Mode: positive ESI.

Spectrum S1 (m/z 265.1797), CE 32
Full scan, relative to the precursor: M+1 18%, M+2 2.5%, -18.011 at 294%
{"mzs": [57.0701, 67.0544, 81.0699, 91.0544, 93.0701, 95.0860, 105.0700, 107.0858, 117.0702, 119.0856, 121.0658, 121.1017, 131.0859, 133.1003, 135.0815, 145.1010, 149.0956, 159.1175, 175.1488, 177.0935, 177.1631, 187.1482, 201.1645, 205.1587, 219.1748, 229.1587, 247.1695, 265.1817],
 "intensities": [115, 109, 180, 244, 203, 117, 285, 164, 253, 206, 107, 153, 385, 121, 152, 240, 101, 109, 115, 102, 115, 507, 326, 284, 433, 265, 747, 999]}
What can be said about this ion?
Not annotated. Eluted at 683 s.

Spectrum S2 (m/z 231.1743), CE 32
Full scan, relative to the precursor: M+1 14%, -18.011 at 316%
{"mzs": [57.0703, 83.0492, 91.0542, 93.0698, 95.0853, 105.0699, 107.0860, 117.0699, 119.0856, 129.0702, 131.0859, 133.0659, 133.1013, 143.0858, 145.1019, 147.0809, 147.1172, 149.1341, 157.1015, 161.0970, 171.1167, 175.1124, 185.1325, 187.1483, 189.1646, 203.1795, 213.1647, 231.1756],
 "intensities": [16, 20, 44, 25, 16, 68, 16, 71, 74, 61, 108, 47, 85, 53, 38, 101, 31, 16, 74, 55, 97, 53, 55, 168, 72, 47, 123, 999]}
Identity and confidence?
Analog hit: 5-hydroxyculmorin | CC1(C)C(O)CCC2(C)C3C(O)CC2(C)C(O)C31 | [M+H-2H2O]+ | delta +12.0000 | +C. Ion formula C16H23O+. Treat the relationship as a lead only. Eluted at 683 s.

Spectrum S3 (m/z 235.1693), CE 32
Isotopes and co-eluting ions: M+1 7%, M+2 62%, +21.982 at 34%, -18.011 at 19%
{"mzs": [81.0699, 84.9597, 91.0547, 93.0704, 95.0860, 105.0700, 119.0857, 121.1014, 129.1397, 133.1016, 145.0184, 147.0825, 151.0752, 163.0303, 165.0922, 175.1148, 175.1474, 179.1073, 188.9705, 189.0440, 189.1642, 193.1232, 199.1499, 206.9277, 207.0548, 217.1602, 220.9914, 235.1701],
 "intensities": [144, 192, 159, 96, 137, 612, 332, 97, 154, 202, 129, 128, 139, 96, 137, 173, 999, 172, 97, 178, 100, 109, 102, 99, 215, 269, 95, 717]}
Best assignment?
The ion is C15H23O2+. Possibly formed in the source. Eluted at 684 s.

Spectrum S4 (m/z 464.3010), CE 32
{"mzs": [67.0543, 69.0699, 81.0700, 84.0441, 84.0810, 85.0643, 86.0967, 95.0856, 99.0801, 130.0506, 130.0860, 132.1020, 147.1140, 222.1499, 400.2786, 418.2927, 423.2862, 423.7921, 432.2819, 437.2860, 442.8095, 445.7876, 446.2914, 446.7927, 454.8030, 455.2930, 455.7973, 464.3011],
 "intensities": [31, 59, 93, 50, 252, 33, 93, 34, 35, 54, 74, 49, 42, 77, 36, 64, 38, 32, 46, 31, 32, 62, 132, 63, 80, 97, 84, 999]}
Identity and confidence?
The ion is C26H42NO6+. Eluted at 685 s.

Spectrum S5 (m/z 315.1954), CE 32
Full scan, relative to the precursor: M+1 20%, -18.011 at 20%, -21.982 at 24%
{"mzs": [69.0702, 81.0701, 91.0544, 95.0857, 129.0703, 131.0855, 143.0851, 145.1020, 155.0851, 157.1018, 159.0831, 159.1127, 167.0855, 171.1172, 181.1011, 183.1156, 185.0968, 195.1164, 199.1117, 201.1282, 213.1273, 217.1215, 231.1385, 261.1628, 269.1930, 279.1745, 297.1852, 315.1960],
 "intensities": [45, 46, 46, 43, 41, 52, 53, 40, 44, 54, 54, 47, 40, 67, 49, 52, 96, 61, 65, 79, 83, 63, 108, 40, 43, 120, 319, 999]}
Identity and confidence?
The ion is C20H27O3+. Eluted at 685 s.

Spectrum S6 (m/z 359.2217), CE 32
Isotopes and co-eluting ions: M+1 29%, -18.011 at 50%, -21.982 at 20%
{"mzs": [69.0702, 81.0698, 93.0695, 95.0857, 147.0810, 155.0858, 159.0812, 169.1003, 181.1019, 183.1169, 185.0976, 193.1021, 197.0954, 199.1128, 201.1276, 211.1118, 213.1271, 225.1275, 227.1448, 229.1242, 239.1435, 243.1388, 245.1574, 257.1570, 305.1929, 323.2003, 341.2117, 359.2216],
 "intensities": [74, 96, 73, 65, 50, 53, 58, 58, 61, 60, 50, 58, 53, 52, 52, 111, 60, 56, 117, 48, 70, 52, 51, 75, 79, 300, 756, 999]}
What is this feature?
The ion is C22H31O4+. Eluted at 686 s.

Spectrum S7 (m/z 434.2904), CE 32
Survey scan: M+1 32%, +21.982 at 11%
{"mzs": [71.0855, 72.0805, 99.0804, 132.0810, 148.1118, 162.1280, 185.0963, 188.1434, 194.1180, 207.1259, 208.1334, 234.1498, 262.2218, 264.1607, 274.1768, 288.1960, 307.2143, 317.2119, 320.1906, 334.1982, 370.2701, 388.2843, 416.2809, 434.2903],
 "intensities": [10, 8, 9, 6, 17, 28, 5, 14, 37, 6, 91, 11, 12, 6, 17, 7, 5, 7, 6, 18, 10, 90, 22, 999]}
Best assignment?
The ion is C25H40NO5+. Eluted at 686 s.

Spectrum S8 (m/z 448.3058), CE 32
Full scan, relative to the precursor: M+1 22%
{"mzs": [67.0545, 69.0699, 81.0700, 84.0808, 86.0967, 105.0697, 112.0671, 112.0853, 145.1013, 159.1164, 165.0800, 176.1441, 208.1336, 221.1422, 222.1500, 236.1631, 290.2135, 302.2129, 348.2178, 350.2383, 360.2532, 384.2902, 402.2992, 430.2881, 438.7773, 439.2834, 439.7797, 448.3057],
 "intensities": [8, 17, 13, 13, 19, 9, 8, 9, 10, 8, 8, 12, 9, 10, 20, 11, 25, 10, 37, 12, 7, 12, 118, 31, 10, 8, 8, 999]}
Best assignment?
The ion is C26H42NO5+. Eluted at 688 s.

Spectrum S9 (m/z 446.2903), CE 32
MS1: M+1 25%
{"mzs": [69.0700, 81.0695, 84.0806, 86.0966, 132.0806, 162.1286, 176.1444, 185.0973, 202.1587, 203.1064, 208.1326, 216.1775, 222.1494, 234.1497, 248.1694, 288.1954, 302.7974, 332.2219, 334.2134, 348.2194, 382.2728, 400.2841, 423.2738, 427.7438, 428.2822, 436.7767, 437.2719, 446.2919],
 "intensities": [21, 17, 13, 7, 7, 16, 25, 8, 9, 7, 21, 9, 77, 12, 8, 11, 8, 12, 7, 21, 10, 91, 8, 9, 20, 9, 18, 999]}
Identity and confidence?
The ion is C26H40NO5+. Eluted at 689 s.

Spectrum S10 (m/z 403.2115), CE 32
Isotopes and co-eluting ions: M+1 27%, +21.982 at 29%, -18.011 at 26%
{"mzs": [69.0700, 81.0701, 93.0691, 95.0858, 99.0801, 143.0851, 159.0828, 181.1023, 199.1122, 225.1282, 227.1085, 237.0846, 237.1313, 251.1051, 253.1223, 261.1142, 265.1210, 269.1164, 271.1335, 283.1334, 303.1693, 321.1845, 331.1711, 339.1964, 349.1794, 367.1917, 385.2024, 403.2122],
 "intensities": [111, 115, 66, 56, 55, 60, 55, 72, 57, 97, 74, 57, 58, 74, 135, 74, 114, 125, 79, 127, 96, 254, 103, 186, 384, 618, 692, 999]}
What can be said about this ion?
The ion is C23H31O6+. Eluted at 690 s.

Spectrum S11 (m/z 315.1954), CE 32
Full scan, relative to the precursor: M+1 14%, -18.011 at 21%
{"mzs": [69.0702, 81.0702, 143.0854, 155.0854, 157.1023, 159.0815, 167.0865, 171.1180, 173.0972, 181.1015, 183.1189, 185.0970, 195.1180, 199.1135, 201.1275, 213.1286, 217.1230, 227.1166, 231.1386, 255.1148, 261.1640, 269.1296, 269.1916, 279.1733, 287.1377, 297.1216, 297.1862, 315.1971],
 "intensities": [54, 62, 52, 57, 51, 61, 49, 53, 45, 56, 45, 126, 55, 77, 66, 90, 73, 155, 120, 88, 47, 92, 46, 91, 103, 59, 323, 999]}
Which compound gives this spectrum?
The ion is C20H27O3+. Eluted at 690 s.
Chance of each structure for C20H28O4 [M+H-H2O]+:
  PGB3 (LMFA03010141), CCC=CCC(O)C=CC1=C(CC=CCCCC(=O)O)C(=O)CC1 (0.15)
  other (0.85)

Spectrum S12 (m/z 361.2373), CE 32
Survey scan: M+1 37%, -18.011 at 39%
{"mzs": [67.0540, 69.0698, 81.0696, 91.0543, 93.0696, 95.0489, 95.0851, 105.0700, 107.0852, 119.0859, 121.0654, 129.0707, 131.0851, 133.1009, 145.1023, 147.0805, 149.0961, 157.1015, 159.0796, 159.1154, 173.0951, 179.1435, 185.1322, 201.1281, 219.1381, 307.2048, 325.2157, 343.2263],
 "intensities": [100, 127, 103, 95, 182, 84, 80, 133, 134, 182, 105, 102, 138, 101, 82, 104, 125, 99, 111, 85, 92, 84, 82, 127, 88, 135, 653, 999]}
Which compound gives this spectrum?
Level 3: related to the [M+H-H2O]+ ion of Prostaglandin A1, CCCCCC(O)C=CC1C=CC(=O)C1CCCCCCC(=O)O, with +C2H2O (+42.0106 Da). Ion formula C22H33O4+. The link is tentative. Eluted at 690 s.

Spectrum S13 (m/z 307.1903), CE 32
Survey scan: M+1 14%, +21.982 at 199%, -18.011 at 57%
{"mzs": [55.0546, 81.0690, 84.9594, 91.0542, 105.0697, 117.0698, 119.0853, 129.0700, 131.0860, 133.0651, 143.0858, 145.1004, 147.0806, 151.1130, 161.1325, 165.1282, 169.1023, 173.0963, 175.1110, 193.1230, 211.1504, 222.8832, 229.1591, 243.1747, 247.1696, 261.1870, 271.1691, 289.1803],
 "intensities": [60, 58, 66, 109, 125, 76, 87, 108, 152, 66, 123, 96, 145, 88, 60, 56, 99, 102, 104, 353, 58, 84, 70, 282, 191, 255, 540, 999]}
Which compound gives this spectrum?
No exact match. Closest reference: parthenolide, C=C1C(=O)OC2C1CCC(C)=CCCC1(C)OC21 ([M+H]+ 249.1485), shifted by +58.0419 (+C3H6O). Formula C18H26O4, [M+H]+. The formula is firmer than the structure. Eluted at 694 s.

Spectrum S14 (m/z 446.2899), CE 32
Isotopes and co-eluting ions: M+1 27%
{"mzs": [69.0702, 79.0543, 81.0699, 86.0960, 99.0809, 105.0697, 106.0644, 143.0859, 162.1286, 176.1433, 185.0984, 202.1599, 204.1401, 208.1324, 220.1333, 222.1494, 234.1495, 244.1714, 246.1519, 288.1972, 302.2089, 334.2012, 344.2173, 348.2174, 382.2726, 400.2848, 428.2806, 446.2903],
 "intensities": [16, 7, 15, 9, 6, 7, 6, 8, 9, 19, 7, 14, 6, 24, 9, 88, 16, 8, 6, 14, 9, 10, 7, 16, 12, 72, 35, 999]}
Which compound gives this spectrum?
The ion is C26H40NO5+. Eluted at 694 s.

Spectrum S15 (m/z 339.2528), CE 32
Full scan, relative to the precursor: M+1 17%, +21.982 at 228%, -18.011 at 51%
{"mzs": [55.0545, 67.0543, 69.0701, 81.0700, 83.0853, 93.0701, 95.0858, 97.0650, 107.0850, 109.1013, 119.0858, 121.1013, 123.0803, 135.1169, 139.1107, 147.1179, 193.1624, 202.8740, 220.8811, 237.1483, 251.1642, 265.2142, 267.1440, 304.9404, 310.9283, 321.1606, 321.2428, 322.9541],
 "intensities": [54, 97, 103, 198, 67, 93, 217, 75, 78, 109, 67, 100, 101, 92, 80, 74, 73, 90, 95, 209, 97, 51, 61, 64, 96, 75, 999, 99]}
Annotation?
Ion C20H35O4+, likely [M+H]+ of C20H34O4; structure open. Eluted at 694 s.

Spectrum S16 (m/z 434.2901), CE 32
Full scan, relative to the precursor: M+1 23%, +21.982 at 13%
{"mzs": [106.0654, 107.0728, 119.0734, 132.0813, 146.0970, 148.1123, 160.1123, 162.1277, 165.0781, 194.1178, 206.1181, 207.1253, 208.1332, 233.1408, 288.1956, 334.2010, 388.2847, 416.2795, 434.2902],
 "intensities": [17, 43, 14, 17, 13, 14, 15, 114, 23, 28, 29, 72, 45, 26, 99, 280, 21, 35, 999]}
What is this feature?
The ion is C25H40NO5+. Eluted at 695 s.

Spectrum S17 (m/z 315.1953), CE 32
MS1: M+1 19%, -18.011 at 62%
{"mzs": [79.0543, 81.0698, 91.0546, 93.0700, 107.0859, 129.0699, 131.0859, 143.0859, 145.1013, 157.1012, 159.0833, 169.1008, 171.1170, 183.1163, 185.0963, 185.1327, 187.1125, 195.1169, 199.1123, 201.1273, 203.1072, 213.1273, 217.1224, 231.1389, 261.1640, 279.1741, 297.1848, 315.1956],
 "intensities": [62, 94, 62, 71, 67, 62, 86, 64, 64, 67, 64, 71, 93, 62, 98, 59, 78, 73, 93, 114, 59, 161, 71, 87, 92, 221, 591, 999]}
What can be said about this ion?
The ion is C20H27O3+. Eluted at 695 s.

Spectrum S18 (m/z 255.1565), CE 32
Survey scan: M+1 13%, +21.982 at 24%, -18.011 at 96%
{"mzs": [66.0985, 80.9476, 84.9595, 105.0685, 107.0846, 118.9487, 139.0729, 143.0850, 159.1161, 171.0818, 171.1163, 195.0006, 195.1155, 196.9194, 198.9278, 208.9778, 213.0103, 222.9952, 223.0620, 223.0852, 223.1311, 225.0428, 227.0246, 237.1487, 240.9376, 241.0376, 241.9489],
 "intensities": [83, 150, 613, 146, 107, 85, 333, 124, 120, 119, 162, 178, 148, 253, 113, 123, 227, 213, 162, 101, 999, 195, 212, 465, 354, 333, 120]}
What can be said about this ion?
No annotation. Eluted at 695 s.

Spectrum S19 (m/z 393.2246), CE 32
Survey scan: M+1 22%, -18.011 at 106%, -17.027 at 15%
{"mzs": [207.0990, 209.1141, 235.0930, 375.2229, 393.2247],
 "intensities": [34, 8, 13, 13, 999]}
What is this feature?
Ion C20H34NaO6+, likely [M+Na]+ of C20H34O6; structure open. Eluted at 695 s.

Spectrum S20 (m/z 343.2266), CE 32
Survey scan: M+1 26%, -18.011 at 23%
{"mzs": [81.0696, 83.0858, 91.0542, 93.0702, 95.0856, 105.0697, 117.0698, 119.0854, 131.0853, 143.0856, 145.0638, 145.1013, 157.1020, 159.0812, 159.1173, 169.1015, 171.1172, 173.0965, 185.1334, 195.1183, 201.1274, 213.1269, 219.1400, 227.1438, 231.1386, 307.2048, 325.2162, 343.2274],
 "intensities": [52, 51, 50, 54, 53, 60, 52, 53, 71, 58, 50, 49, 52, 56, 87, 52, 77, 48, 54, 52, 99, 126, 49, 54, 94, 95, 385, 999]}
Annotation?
The ion is C22H31O3+. Eluted at 695 s.

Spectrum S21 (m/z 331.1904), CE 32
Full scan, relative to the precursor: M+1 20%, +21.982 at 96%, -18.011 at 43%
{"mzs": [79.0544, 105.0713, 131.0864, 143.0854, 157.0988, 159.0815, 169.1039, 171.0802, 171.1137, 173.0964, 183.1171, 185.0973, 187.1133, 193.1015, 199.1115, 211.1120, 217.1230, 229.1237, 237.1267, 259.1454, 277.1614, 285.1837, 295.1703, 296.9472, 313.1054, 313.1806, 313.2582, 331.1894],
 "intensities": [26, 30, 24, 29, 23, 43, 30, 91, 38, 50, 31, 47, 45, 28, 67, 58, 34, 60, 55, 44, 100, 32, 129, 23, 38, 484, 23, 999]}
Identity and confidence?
The ion is C20H27O4+. Eluted at 695 s.

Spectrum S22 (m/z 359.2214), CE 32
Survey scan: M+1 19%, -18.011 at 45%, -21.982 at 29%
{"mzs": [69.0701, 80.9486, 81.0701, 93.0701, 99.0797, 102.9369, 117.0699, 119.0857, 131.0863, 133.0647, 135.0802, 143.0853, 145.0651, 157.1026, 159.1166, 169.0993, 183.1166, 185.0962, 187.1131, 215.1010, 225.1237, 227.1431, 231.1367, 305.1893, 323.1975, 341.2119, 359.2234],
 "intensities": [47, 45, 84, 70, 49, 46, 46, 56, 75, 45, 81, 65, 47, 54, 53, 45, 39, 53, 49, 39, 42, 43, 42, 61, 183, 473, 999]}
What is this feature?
The ion is C22H31O4+. Eluted at 696 s.

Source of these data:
Sample origin: Homo sapiens
Instrument: Thermo Q Exactive HF-X Orbitrap
Clinical group: low semen quality
Birth outcome: Not-live birth
Material: seminal plasma
Run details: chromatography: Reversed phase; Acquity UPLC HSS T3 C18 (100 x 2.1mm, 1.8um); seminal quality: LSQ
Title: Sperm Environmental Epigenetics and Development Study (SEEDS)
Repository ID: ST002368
